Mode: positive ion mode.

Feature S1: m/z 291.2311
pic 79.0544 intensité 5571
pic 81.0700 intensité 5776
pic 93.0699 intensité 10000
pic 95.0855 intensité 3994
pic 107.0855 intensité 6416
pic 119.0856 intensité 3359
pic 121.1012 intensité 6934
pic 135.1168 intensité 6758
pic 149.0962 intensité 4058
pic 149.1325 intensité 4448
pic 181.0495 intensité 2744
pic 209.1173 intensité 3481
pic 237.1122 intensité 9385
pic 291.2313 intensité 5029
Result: The ion is C19H31O2+. Retention 317 s.
Annotated peaks: 79.0544 C6H7+; 81.0700 C6H9+; 93.0699 C7H9+ loss of C12H22O2; 95.0855 C7H11+ loss of C12H20O2; 107.0855 C8H11+ loss of C11H20O2; 119.0856 C9H11+ loss of C10H20O2; 121.1012 C9H13+ loss of C10H18O2; 135.1168 C10H15+ loss of C9H16O2; 149.0962 C10H13O+ loss of C9H18O; 149.1325 C11H17+ loss of C8H14O2; 291.2313 precursor

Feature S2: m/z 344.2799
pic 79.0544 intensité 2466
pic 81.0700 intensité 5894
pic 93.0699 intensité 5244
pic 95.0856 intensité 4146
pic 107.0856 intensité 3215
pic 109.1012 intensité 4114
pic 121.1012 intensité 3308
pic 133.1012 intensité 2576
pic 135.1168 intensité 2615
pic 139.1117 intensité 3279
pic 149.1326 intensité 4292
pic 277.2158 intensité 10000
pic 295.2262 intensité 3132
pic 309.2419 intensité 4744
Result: The ion is C19H38NO4+. Retention 318 s.
Annotated peaks: 79.0544 C6H7+; 81.0700 C6H9+; 93.0699 C7H9+; 95.0856 C7H11+; 107.0856 C8H11+; 109.1012 C8H13+; 121.1012 C9H13+; 133.1012 C10H13+; 135.1168 C10H15+; 139.1117 C9H15O+; 149.1326 C11H17+ loss of C8H21NO4; 277.2158 C18H29O2+ loss of CH9NO2; 295.2262 C18H31O3+ loss of CH7NO; 309.2419 C19H33O3+ loss of H2O + NH3

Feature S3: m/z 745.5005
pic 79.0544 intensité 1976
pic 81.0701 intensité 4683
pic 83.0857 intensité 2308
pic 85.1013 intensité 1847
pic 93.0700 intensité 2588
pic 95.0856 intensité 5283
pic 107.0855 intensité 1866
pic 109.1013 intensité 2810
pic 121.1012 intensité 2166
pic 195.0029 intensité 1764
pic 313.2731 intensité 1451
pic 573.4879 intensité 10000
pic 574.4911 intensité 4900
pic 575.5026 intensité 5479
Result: Ion C40H74O10P+, likely [M+H]+ of C40H73O10P; structure open. Class: Glycerophospholipids. Retention 318 s.
Annotated peaks: 79.0544 C6H7+; 81.0701 C6H9+; 83.0857 C6H11+; 85.1013 C6H13+; 93.0700 C7H9+; 95.0856 C7H11+; 107.0855 C8H11+; 109.1013 C8H13+; 121.1012 C9H13+; 313.2731 C19H37O3+; 573.4879 C37H65O4+ loss of C3H9O6P; 575.5026 C37H67O4+ loss of C3H7O6P

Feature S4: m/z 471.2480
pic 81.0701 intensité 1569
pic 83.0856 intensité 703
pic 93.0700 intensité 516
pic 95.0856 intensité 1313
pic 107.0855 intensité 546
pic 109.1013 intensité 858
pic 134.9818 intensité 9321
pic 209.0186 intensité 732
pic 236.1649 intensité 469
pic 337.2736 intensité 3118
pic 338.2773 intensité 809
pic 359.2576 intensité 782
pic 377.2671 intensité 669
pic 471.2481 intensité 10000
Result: Ion C22H41NaO7P+, likely [M+Na]+ of C22H41O7P; structure open. Retention 321 s.
Annotated peaks: 81.0701 C6H9+; 83.0856 C6H11+; 93.0700 C7H9+; 95.0856 C7H11+; 107.0855 C8H11+; 109.1013 C8H13+; 134.9818 CH5NaO4P+; 209.0186 C4H11NaO6P+; 359.2576 C21H36NaO3+ loss of CH5O4P; 377.2671 C21H38NaO4+ loss of CH3O3P; 471.2481 precursor
Structure candidates for C22H41O7P [M+Na]+, most likely first: CCCCCC=CCC=CCCCCCCCC(=O)OCC(O)COP(=O)(O)OC: 0.43; CCCCCC=CCC=CCCCCCCCC(=O)OC(CO)COP(=O)(O)OC (in silico): 0.06; none of these: 0.51

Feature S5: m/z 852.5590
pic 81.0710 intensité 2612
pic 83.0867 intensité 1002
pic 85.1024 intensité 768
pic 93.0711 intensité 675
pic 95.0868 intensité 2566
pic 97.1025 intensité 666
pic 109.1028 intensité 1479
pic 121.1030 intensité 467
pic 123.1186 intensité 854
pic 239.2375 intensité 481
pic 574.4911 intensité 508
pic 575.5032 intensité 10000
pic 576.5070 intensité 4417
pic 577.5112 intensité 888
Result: PI 34:2, C43H79O13P, [M+NH4]+; phosphatidylinositol by its class-specific fragments. Only the total of carbons and double bonds is known. Retention 321 s.
Annotated peaks: 239.2375 C16H31O+; 575.5032 C37H67O4+

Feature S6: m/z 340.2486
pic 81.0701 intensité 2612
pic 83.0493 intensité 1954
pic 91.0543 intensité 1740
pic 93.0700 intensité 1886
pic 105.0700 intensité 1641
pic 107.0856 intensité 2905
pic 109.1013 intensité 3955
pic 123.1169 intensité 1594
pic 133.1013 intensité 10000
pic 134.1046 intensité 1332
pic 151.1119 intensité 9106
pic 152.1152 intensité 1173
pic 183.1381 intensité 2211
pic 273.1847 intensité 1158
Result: Ion C19H34NO4+, likely [M+NH4]+ of C19H30O4; structure open. Retention 322 s.
Annotated peaks: 81.0701 C6H9+; 83.0493 C5H7O+; 91.0543 C7H7+; 93.0700 C7H9+; 105.0700 C8H9+; 107.0856 C8H11+; 109.1013 C8H13+; 123.1169 C9H15+; 133.1013 C10H13+; 151.1119 C10H15O+ loss of C9H19NO3; 183.1381 C11H19O2+ loss of C8H15NO2; 273.1847 C18H25O2+ loss of CH9NO2

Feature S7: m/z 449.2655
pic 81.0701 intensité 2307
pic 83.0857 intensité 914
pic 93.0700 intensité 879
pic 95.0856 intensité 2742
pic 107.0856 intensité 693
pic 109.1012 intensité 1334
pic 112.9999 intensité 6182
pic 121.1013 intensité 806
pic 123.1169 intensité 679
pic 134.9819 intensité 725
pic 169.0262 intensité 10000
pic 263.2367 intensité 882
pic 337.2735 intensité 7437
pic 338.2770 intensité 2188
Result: Ion C22H42O7P+, likely [M+H]+ of C22H41O7P; structure open. Class: Glycerophospholipids. Retention 323 s.
Annotated peaks: 81.0701 C6H9+; 83.0857 C6H11+; 93.0700 C7H9+; 95.0856 C7H11+; 107.0856 C8H11+; 109.1012 C8H13+; 112.9999 CH6O4P+; 121.1013 C9H13+; 123.1169 C9H15+; 169.0262 C4H10O5P+; 263.2367 C18H31O+ loss of C4H11O6P; 337.2735 C21H37O3+ loss of CH5O4P
Structure candidates for C22H41O7P [M+H]+, most likely first: CCCCCC=CCC=CCCCCCCCC(=O)OCC(O)COP(=O)(O)OC: 0.44; CCCCCC=CCC=CCCCCCCCC(=O)OC(CO)COP(=O)(O)OC (in silico): 0.05; none of these: 0.51

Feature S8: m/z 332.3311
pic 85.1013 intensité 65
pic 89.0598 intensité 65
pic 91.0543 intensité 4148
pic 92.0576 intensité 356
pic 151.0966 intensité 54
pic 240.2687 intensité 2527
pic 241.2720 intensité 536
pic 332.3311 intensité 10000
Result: Benzyl-dimethyl-tetradecylammonium, CCCCCCCCCCCCCC[N+](C)(C)Cc1ccccc1 or a close isomer (C23H42N, [M]+). Class: Benzene and substituted derivatives. Retention 327 s.
Annotated peaks: 91.0543 C7H7+; 240.2687 C16H34N+ loss of C7H8; 332.3311 precursor
Structure candidates for C23H42N [M]+, most likely first: Benzyl-dimethyl-tetradecylammonium, CCCCCCCCCCCCCC[N+](C)(C)Cc1ccccc1: 0.94; none of these: 0.06

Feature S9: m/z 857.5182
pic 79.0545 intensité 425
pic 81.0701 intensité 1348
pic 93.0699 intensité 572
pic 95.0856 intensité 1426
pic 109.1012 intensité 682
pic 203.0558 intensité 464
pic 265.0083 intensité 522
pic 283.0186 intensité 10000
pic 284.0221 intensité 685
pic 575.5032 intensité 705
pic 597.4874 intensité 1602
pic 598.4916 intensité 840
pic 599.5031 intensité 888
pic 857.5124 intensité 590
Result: Lipid PI 34:2 (C43H79O13P, [M+Na]+); chains and positions are not fixed. Retention 328 s.
Annotated peaks: 79.0545 C6H7+; 81.0701 C6H9+; 93.0699 C7H9+; 95.0856 C7H11+; 109.1012 C8H13+; 203.0558 C8H11O6+; 265.0083 C6H11NaO8P+; 283.0186 C6H13NaO9P+; 857.5124 precursor

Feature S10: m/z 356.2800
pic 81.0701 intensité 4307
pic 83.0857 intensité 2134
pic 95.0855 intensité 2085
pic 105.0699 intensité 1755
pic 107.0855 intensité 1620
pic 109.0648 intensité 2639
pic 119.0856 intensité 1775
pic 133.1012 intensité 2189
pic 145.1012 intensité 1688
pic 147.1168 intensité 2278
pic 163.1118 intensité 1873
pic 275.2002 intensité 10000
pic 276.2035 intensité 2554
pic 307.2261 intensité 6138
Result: Ion C20H38NO4+, likely [M+NH4]+ of C20H34O4; structure open. Retention 330 s.
Annotated peaks: 81.0701 C6H9+; 83.0857 C6H11+; 95.0855 C7H11+; 105.0699 C8H9+; 107.0855 C8H11+; 109.0648 C7H9O+; 119.0856 C9H11+; 133.1012 C10H13+; 145.1012 C11H13+; 147.1168 C11H15+; 163.1118 C11H15O+ loss of C9H23NO3; 275.2002 C18H27O2+ loss of C2H11NO2; 307.2261 C19H31O3+ loss of CH7NO

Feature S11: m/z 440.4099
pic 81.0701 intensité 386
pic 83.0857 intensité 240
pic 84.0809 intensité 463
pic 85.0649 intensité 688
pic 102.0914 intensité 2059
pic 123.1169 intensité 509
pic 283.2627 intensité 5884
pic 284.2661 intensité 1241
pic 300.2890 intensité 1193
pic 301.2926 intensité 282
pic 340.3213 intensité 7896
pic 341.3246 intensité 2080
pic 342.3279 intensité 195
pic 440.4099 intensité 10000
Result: Ion C27H54NO3+, likely [M+H]+ of C27H53NO3; structure open. Retention 330 s.
Annotated peaks: 81.0701 C6H9+; 84.0809 C5H10N+; 85.0649 C5H9O+; 102.0914 C5H12NO+; 123.1169 C9H15+; 283.2627 C18H35O2+ loss of C9H19NO; 300.2890 C18H38NO2+ loss of C9H16O; 340.3213 C21H42NO2+ loss of C6H12O; 440.4099 precursor
Structure candidates for C27H53NO3 [M+H]+, most likely first: CCCCCCCCCCCCCCCC(=O)OCCN1C(C)(C)CC(O)CC1(C)C (in silico): 0.20; none of these: 0.80

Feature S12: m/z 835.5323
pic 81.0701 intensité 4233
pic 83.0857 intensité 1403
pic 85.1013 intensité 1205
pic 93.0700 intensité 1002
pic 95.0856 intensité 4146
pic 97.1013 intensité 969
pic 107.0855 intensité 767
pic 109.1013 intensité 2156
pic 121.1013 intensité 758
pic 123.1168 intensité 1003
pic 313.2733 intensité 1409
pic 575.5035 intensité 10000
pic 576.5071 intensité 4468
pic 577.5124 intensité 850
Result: Ion C43H80O13P+, likely [M+H]+ of C43H79O13P; structure open. Class: Glycerophospholipids. Retention 331 s.
Annotated peaks: 81.0701 C6H9+; 83.0857 C6H11+; 85.1013 C6H13+; 93.0700 C7H9+; 95.0856 C7H11+; 97.1013 C7H13+; 107.0855 C8H11+; 109.1013 C8H13+; 121.1013 C9H13+; 123.1168 C9H15+; 313.2733 C19H37O3+; 575.5035 C37H67O4+

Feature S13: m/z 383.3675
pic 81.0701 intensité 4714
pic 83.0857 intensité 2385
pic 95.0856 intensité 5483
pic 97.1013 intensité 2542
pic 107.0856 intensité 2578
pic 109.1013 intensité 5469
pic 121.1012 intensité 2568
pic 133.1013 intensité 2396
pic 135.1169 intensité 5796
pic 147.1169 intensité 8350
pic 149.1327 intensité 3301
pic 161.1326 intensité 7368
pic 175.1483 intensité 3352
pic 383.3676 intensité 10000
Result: The ion is C28H47+. Class: Steroids and steroid derivatives. Retention 334 s.
Annotated peaks: 81.0701 C6H9+; 83.0857 C6H11+; 95.0856 C7H11+; 97.1013 C7H13+; 107.0856 C8H11+; 109.1013 C8H13+; 121.1012 C9H13+; 133.1013 C10H13+; 135.1169 C10H15+; 147.1169 C11H15+; 149.1327 C11H17+; 161.1326 C12H17+; 175.1483 C13H19+; 383.3676 precursor
Structure candidates, most likely first: Campesterol, CC(C)C(C)CCC(C)C1CCC2C3CC=C4CC(O)CCC4(C)C3CCC12C as [M+H-H2O]+: 0.26; 6alpha-hydroxycampestanol, CC(C)C(C)CCC(C)C1CCC2C3CC(O)C4CC(O)CCC4(C)C3CCC12C as [M+H-2H2O]+: 0.04; none of these: 0.70

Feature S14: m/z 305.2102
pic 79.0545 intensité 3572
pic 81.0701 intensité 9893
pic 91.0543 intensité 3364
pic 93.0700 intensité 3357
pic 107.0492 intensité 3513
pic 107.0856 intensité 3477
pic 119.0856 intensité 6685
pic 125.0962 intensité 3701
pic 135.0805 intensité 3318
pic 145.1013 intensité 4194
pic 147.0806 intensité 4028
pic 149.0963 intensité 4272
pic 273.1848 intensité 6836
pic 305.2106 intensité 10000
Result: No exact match. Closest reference: FA 18:3;O2 ([M+H-H2O]+ 293.2111), shifted by +12.0000 (+C). (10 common, 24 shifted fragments) That gives C19H29O3+. The formula is firmer than the structure. Retention 335 s.
Annotated peaks: 79.0545 C6H7+; 81.0701 C6H9+; 91.0543 C7H7+; 93.0700 C7H9+; 107.0492 C7H7O+ loss of C12H22O2; 107.0856 C8H11+ loss of C11H18O3; 119.0856 C9H11+ loss of C10H18O3; 125.0962 C8H13O+ loss of C11H16O2; 135.0805 C9H11O+ loss of C10H18O2; 145.1013 C11H13+ loss of C8H16O3; 147.0806 C10H11O+ loss of C9H18O2; 149.0963 C10H13O+ loss of C9H16O2; 305.2106 precursor

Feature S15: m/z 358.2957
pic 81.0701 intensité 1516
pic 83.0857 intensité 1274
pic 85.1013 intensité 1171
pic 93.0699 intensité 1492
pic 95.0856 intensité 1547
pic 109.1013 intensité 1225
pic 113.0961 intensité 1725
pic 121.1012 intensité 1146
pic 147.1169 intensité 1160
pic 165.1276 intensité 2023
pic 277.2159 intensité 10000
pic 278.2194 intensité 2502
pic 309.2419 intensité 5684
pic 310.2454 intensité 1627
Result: Ion C20H40NO4+, likely [M+NH4]+ of C20H36O4; structure open. Retention 336 s.
Annotated peaks: 81.0701 C6H9+; 83.0857 C6H11+; 85.1013 C6H13+; 93.0699 C7H9+; 95.0856 C7H11+; 109.1013 C8H13+; 113.0961 C7H13O+; 121.1012 C9H13+; 147.1169 C11H15+; 165.1276 C11H17O+ loss of C9H23NO3; 277.2159 C18H29O2+ loss of C2H11NO2; 309.2419 C19H33O3+ loss of CH7NO
Structure candidates for C20H36O4 [M+NH4]+, most likely first: dimethyl (E)-octadec-9-enedioate, COC(=O)CCCCCCCC=CCCCCCCCC(=O)OC: 0.10; none of these: 0.90

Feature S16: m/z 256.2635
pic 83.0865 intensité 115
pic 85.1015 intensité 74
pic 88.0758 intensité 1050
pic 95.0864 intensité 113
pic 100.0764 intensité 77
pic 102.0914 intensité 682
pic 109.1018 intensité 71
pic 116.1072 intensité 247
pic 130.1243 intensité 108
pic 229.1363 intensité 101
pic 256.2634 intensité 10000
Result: Tentative: Palmitamide (C16H33NO, [M+H]+), CCCCCCCCCCCCCCCC(N)=O, or a close isomer. Shorthand FA 16:0 amide. The spectrum does not place double bonds or branches. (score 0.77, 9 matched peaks). Retention 339 s.
Annotated peaks: 83.0865 C6H11+ loss of C10H23NO; 85.1015 C6H13+ loss of C10H21NO; 88.0758 C4H10NO+ loss of C12H24; 95.0864 C7H11+ loss of C9H23NO; 100.0764 C5H10NO+ loss of C11H24; 102.0914 C5H12NO+ loss of C11H22; 109.1018 C8H13+ loss of C8H21NO; 116.1072 C6H14NO+ loss of C10H20; 256.2634 precursor

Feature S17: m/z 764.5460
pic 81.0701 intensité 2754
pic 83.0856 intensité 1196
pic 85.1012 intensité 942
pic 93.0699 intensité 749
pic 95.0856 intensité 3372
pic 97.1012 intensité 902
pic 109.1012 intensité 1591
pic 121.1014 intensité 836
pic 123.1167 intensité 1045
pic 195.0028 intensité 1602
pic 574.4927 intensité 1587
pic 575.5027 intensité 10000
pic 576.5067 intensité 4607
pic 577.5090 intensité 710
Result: [M+NH4]+ of PG 34:2, C40H75O10P (rule-based lipid annotation). Retention 343 s.
Annotated peaks: 81.0701 C6H9+; 83.0856 C6H11+; 85.1012 C6H13+; 93.0699 C7H9+; 95.0856 C7H11+; 97.1012 C7H13+; 109.1012 C8H13+; 121.1014 C9H13+; 123.1167 C9H15+; 574.4927 C37H66O4+•; 575.5027 C37H67O4+ loss of C3H12NO6P

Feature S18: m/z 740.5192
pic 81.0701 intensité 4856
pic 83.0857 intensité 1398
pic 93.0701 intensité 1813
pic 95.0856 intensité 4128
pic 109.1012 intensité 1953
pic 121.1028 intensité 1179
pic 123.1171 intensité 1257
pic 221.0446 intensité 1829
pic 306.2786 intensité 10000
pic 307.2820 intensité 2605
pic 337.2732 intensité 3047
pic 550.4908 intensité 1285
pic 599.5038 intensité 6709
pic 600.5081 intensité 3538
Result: The ion is C41H75NO8P+. Class: Glycerophospholipids. Retention 345 s.
Annotated peaks: 81.0701 C6H9+; 83.0857 C6H11+; 93.0701 C7H9+; 95.0856 C7H11+; 109.1012 C8H13+; 123.1171 C9H15+; 221.0446 C11H9O5+; 306.2786 C20H36NO+; 337.2732 C21H37O3+; 599.5038 C39H67O4+ loss of C2H8NO4P; 600.5081 C39H68O4+•

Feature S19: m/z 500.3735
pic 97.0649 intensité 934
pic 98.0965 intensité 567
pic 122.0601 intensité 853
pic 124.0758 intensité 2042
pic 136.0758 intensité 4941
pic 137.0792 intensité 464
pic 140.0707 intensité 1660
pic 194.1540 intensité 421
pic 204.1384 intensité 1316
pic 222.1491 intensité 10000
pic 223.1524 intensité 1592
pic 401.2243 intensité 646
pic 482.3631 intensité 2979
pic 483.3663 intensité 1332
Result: The ion is C31H50NO4+. Retention 348 s.
Annotated peaks: 97.0649 C6H9O+; 98.0965 C6H12N+; 122.0601 C7H8NO+; 124.0758 C7H10NO+; 136.0758 C8H10NO+; 140.0707 C7H10NO2+; 194.1540 C12H20NO+; 204.1384 C13H18NO+; 222.1491 C13H20NO2+; 482.3631 C31H48NO3+ loss of H2O

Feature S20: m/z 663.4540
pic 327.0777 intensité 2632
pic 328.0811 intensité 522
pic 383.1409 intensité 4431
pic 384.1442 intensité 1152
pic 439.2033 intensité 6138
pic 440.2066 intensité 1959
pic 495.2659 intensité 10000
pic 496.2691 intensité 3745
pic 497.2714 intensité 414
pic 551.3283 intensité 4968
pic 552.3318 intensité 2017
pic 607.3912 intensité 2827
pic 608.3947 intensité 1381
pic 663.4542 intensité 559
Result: Level 2: Tris(2,4-di-tert-butylphenyl)phosphate | C42H63O4P | [M+H]+ | CC(C)(C)c1ccc(OP(=O)(Oc2ccc(C(C)(C)C)cc2C(C)(C)C)Oc2ccc(C(C)(C)C)cc2C(C)(C)C)c(C(C)(C)C)c1. Class: Organic phosphoric acids and derivatives. Retention 349 s.
Annotated peaks: 327.0777 C18H16O4P+; 383.1409 C22H24O4P+; 439.2033 C26H32O4P+; 495.2659 C30H40O4P+ loss of C12H24; 551.3283 C34H48O4P+ loss of C8H16; 607.3912 C38H56O4P+ loss of C4H8; 663.4542 precursor

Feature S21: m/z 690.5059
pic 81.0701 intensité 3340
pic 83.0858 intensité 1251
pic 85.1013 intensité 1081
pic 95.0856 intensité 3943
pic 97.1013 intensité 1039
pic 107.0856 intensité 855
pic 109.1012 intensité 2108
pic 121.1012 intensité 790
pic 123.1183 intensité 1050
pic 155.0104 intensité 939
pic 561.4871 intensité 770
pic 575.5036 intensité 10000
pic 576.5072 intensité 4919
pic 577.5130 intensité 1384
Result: The ion is C37H73NO8P+. Class: Glycerophospholipids. Retention 350 s.
Annotated peaks: 81.0701 C6H9+; 83.0858 C6H11+; 85.1013 C6H13+; 95.0856 C7H11+; 97.1013 C7H13+; 107.0856 C8H11+; 109.1012 C8H13+; 121.1012 C9H13+; 155.0104 C3H8O5P+; 561.4871 C36H65O4+ loss of CH8NO4P

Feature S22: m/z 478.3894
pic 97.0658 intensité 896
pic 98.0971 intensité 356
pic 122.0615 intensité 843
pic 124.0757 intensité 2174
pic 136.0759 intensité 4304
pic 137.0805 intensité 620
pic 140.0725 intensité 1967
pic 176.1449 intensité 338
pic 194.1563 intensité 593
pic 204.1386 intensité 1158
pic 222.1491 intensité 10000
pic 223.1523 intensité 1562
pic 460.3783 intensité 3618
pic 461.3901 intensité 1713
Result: The ion is C29H52NO4+. Retention 368 s.
Annotated peaks: 97.0658 C6H9O+; 124.0757 C7H10NO+; 136.0759 C8H10NO+; 204.1386 C13H18NO+; 222.1491 C13H20NO2+; 460.3783 C29H50NO3+ loss of H2O

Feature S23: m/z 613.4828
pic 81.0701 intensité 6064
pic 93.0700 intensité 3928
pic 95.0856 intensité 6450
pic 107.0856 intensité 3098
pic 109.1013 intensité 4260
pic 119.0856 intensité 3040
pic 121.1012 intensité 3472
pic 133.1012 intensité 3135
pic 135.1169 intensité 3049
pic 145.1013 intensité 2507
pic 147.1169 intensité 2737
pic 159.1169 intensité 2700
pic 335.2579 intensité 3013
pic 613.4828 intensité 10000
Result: Ion C39H65O5+, likely [M+H]+ of C39H64O5; structure open. Class: Glycerolipids. Retention 372 s.
Annotated peaks: 81.0701 C6H9+; 93.0700 C7H9+; 95.0856 C7H11+; 107.0856 C8H11+; 109.1013 C8H13+; 119.0856 C9H11+; 121.1012 C9H13+; 133.1012 C10H13+; 135.1169 C10H15+; 145.1013 C11H13+; 147.1169 C11H15+; 159.1169 C12H15+; 335.2579 C21H35O3+; 613.4828 precursor

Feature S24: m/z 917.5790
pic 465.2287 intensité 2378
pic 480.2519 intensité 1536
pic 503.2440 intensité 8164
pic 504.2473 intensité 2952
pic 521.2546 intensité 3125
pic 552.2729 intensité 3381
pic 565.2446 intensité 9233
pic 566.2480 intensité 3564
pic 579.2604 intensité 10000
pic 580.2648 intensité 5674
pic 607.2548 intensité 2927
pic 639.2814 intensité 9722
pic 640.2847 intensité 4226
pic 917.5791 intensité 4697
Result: Unassigned. Retention 385 s.

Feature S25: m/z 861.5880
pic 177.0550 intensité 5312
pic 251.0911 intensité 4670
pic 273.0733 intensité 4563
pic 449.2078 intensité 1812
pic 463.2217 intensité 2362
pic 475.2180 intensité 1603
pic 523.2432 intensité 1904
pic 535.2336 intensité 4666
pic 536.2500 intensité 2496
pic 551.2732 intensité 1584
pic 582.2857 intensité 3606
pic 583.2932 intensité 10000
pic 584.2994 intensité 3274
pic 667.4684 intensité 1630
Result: Unassigned. Retention 386 s.

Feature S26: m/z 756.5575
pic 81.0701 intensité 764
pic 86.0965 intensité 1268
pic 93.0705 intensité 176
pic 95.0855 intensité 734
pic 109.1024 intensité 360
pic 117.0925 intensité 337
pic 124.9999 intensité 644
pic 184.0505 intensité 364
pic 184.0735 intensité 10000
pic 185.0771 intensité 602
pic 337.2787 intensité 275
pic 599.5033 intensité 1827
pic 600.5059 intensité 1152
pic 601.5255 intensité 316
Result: phosphatidylcholine; PC 34:3; C42H78NO8P; [M+H]+. Retention 388 s.
Annotated peaks: 81.0701 C6H9+; 86.0965 C5H12N+; 95.0855 C7H11+; 124.9999 C2H6O4P+; 184.0735 C5H15NO4P+; 599.5033 C39H67O4+ loss of C3H12NO4P

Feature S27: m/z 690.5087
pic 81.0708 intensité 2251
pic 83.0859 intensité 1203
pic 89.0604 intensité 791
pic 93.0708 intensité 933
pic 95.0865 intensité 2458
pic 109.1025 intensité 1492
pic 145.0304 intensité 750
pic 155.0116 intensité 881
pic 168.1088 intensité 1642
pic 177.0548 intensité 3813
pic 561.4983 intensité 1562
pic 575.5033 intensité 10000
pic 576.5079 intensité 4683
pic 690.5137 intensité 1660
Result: The ion is C37H73NO8P+. Retention 392 s.
Annotated peaks: 81.0708 C6H9+; 83.0859 C6H11+; 93.0708 C7H9+; 95.0865 C7H11+; 177.0548 C10H9O3+; 561.4983 C33H70O4P+ loss of C4H3NO4; 690.5137 precursor

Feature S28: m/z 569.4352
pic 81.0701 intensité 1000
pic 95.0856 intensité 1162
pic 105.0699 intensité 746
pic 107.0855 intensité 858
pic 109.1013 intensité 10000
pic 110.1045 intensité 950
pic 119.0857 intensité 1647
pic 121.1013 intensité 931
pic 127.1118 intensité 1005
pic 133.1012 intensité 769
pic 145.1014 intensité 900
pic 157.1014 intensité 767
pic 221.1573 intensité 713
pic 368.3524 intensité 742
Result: Ion C40H57O2+, likely [M+H]+ of C40H56O2; structure open. Class: Prenol lipids. Retention 394 s.
Annotated peaks: 81.0701 C6H9+; 95.0856 C7H11+; 105.0699 C8H9+; 107.0855 C8H11+; 109.1013 C8H13+; 119.0857 C9H11+; 121.1013 C9H13+; 127.1118 C8H15O+; 133.1012 C10H13+; 145.1014 C11H13+; 157.1014 C12H13+
Structure candidates for C40H56O2 [M+H]+, most likely first: Zeaxanthin, CC(C=CC=C(C)C=CC1=C(C)CC(O)CC1(C)C)=CC=CC=C(C)C=CC=C(C)C=CC1=C(C)CC(O)CC1(C)C: 0.30; CC(C=CC=C(C)C=CC1=C(C)CCCC1(C)C)=CC=CC=C(C)C=CC=C(C)C1=CC2C(C)(C)CC(O)CC2(C)O1: 0.05; Cryptocapsin, CC(C=CC=C(C)C=CC(=O)C1(C)CC(O)CC1(C)C)=CC=CC=C(C)C=CC=C(C)C=CC1=C(C)CCCC1(C)C: 0.04; none of these: 0.61

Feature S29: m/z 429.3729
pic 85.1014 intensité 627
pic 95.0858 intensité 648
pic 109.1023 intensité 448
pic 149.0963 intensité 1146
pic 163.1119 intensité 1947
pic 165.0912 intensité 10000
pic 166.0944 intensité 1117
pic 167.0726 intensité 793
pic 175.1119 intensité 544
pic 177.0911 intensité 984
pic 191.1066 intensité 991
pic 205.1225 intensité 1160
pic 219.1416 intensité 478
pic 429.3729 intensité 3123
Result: The ion is C29H49O2+. Class: Prenol lipids. Retention 394 s.
Annotated peaks: 85.1014 C6H13+; 95.0858 C7H11+; 149.0963 C10H13O+; 163.1119 C11H15O+; 165.0912 C10H13O2+; 175.1119 C12H15O+; 177.0911 C11H13O2+; 191.1066 C12H15O2+; 205.1225 C13H17O2+; 429.3729 precursor
Structure candidates for C29H48O2 [M+H]+, most likely first: Cc1c(C)c2c(c(C)c1O)CCC(C)(C=CCC(C)CCCC(C)CCCC(C)C)O2: 0.26; none of these: 0.74

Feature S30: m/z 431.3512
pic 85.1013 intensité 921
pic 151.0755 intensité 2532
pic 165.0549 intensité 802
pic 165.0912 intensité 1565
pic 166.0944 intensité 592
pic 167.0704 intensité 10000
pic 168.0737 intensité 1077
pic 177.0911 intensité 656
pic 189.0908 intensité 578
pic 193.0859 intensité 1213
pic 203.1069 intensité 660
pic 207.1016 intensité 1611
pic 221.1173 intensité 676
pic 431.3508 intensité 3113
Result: The ion is C28H47O3+. Retention 399 s.
Annotated peaks: 85.1013 C6H13+; 151.0755 C9H11O2+; 165.0549 C9H9O3+; 165.0912 C10H13O2+; 167.0704 C9H11O3+; 177.0911 C11H13O2+; 189.0908 C12H13O2+; 193.0859 C11H13O3+; 203.1069 C13H15O2+; 207.1016 C12H15O3+; 221.1173 C13H17O3+; 431.3508 precursor

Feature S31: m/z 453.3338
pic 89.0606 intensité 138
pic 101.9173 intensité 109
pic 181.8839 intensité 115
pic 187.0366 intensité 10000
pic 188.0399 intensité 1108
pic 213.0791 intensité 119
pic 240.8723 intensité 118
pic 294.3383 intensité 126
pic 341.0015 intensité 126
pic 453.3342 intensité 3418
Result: The ion is C28H46NaO3+. Another ion of the same compound would help confirm this. Retention 399 s.
Annotated peaks: 187.0366 C9H8NaO3+; 453.3342 precursor

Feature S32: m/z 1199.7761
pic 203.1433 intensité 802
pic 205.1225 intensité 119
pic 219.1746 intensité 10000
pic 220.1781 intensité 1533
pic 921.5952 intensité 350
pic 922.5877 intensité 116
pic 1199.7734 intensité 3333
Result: Antioxidant 1010, CC(C)(C)c1cc(CCC(=O)OCC(COC(=O)CCc2cc(C(C)(C)C)c(O)c(C(C)(C)C)c2)(COC(=O)CCc2cc(C(C)(C)C)c(O)c(C(C)(C)C)c2)COC(=O)CCc2cc(C(C)(C)C)c(O)c(C(C)(C)C)c2)cc(C(C)(C)C)c1O; C73H108O12, [M+Na]+. No standard was run. Retention 409 s.
Annotated peaks: 203.1433 C14H19O+; 219.1746 C15H23O+ (*Cc1cc(C(C)(C)C)c(O)c(C(C)(C)C)c1); 1199.7734 precursor
Structure candidates for C73H108O12 [M+Na]+, most likely first: Antioxidant 1010, CC(C)(C)c1cc(CCC(=O)OCC(COC(=O)CCc2cc(C(C)(C)C)c(O)c(C(C)(C)C)c2)(COC(=O)CCc2cc(C(C)(C)C)c(O)c(C(C)(C)C)c2)COC(=O)CCc2cc(C(C)(C)C)c(O)c(C(C)(C)C)c2)cc(C(C)(C)C)c1O: 0.96; none of these: 0.04

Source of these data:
Organism: Zea mays
MS platform: Q-Exactive
Preparation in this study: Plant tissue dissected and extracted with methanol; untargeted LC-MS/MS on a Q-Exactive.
Treatment: untreated control
Material: corn plant tissue
Extract: methanol
Study: Corn-Bacillus Interaction V
Keywords: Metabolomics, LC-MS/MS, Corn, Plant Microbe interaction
